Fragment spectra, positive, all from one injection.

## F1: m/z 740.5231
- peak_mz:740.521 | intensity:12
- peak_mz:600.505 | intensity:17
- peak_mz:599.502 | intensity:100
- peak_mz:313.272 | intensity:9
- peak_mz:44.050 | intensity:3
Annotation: Assigned ions: 599.502 C39H67O4+, 313.272 C19H37O3+. phosphatidylethanolamine; PE 36:4; C41H74NO8P; [M+H]+.

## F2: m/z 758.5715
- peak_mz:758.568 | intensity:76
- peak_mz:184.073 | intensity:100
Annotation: Likely formula C42H80NO8P ([M+H]+, ion C42H81NO8P+). Confidence 0.94.

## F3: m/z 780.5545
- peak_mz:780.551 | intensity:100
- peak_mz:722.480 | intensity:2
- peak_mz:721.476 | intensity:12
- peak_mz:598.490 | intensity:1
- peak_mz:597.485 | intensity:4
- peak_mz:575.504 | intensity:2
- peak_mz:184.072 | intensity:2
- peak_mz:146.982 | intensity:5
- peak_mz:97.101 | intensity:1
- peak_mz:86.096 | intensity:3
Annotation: Main product ions: 721.476 C39H71NaO8P+, 575.504 C37H67O4+, 146.982 C2H5NaO4P+, 86.096 C5H12N+. Likely formula C42H80NO8P ([M+Na]+, ion C42H80NNaO8P+). Confidence 0.96.

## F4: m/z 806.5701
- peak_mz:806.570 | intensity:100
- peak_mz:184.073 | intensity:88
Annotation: [M+H]+ of PC 38:6, C46H80NO8P. Confidence 0.94.

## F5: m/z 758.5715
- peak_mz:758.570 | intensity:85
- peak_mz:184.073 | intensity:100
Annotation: [M+H]+ of PC 34:2, C42H80NO8P. Confidence 0.99.

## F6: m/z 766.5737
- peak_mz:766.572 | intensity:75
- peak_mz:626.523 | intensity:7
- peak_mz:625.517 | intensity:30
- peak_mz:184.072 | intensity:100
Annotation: Peaks explained: 626.523 C37H73NO4P+, 184.072 C5H15NO4P+. Level 3: PC O-36:5 | C44H80NO7P | [M+H]+.

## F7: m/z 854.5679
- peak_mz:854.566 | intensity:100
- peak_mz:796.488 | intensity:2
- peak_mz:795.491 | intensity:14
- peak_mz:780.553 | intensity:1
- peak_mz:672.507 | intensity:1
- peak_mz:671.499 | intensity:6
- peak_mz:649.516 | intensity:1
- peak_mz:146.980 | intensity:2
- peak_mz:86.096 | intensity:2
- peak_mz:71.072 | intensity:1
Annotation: Fragment formulas: 796.488 C44H72NNaO8P+, 795.491 C45H73NaO8P+, 86.096 C5H12N+. Likely formula C48H82NO8P ([M+Na]+, ion C48H82NNaO8P+). Class: Glycerophospholipids. Confidence 0.97.

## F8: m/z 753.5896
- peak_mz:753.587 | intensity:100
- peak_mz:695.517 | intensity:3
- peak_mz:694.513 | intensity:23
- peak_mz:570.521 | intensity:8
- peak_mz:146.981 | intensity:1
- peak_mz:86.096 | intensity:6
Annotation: [M+Na]+ of SM 36:1;O2, C41H83N2O6P. Confidence 0.97.

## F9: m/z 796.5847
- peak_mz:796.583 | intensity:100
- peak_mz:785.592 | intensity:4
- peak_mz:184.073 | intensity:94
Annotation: Composition C45H83NO8P+; not identified further. Confidence 1.00.

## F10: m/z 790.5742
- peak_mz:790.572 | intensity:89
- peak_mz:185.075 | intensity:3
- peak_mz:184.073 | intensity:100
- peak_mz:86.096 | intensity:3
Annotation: [M+H]+ of PC O-38:7, C46H80NO7P (rule-based lipid annotation).

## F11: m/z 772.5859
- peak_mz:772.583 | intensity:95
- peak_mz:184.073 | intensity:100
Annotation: Likely formula C43H82NO8P ([M+H]+, ion C43H83NO8P+). Class: Glycerophospholipids. Confidence 0.99.

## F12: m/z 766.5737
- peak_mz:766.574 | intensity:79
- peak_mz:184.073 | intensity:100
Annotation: ether phosphatidylcholine; PC O-36:5; C44H80NO7P; [M+H]+.

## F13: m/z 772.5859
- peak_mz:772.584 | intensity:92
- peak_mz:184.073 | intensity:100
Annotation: Composition C43H83NO8P+; not identified further. Class: Glycerophospholipids. Confidence 1.00.

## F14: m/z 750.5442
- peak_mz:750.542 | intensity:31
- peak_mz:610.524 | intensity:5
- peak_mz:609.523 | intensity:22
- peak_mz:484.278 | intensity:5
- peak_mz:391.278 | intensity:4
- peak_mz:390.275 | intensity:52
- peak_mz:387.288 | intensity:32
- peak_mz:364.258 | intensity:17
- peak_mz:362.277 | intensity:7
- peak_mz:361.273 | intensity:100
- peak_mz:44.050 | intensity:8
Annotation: Main product ions: 390.275 C20H41NO4P+, 361.273 C23H37O3+. Likely formula C43H76NO7P ([M+H]+, ion C43H77NO7P+). Confidence 0.96.

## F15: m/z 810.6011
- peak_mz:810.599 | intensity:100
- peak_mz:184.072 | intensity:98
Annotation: [M+H]+ of PC 38:4, C46H84NO8P. Confidence 0.98.

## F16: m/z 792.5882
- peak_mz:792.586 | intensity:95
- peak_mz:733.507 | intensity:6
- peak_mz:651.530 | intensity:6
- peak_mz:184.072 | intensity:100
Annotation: ether phosphatidylcholine; PC O-38:6; C46H82NO7P; [M+H]+.

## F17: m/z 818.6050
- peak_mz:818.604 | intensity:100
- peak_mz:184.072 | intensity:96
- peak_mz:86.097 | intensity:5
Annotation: Assigned ions: 184.072 C5H15NO4P+, 86.097 C5H12N+. ether phosphatidylcholine; PC O-40:7; C48H84NO7P; [M+H]+.

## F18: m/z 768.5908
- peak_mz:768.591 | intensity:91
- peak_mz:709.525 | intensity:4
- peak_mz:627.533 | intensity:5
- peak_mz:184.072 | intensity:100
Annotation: Fragment formulas: 627.533 C41H71O4+, 184.072 C5H15NO4P+. [M+H]+ of PC O-36:4, C44H82NO7P (rule-based lipid annotation).

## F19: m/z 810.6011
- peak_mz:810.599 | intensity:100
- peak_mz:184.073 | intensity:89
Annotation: [M+H]+ of PC 38:4, C46H84NO8P. Confidence 0.98.

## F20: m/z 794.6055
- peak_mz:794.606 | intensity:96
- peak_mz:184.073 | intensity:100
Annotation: Likely formula C46H84NO7P ([M+H]+, ion C46H85NO7P+). Class: Glycerophospholipids. Confidence 0.96.

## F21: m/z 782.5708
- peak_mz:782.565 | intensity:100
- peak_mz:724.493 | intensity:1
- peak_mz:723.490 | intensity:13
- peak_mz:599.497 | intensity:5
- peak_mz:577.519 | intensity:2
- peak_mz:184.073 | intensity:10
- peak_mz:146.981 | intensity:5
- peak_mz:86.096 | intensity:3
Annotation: Main product ions: 723.490 C39H73NaO8P+, 146.981 C2H5NaO4P+, 86.096 C5H12N+. [M+Na]+ of PC 34:1, C42H82NO8P. Confidence 0.94.

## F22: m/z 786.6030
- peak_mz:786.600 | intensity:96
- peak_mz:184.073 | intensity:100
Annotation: Composition C44H85NO8P+; not identified further. Confidence 1.00.

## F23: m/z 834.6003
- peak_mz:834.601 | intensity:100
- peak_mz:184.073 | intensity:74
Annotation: [M+H]+ of PC 40:6, C48H84NO8P. Confidence 0.98.

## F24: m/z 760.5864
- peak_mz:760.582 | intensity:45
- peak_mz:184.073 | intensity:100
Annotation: Level 3: PC 34:1 | C42H82NO8P | [M+H]+.

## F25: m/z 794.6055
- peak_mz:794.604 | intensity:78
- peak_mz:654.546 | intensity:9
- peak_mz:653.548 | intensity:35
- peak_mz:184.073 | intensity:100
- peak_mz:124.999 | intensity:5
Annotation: Peaks explained: 654.546 C42H72NO4+, 184.073 C5H15NO4P+, 124.999 C2H6O4P+. [M+H]+ of PC O-38:5, C46H84NO7P (rule-based lipid annotation).

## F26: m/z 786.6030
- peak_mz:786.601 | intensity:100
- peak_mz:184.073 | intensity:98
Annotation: Composition C44H85NO8P+; not identified further. Confidence 1.00.

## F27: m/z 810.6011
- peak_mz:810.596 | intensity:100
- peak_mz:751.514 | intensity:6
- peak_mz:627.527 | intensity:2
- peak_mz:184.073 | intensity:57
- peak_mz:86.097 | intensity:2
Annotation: Composition C44H86NNaO8P+; not identified further. Confidence 0.95.

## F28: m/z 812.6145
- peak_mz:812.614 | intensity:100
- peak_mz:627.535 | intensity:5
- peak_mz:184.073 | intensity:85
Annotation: PC 38:3, C46H86NO8P, [M+H]+; phosphatidylcholine by its class-specific fragments.

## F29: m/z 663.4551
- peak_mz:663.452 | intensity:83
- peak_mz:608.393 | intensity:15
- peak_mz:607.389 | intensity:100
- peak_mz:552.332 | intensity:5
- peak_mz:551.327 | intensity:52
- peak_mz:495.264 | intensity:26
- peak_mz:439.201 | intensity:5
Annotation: The precursor loses C4H8 (butene) to 607.389. C42H63O4P, seen as [M+H]+. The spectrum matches Tris(2,4-di-tert-butylphenyl)phosphate, CC(C)(C)c1ccc(OP(=O)(Oc2ccc(C(C)(C)C)cc2C(C)(C)C)Oc2ccc(C(C)(C)C)cc2C(C)(C)C)c(C(C)(C)C)c1 (MSI level 2).

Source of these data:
Species: Homo sapiens
MS platform: 6545 Q-TOF LC/MS
Data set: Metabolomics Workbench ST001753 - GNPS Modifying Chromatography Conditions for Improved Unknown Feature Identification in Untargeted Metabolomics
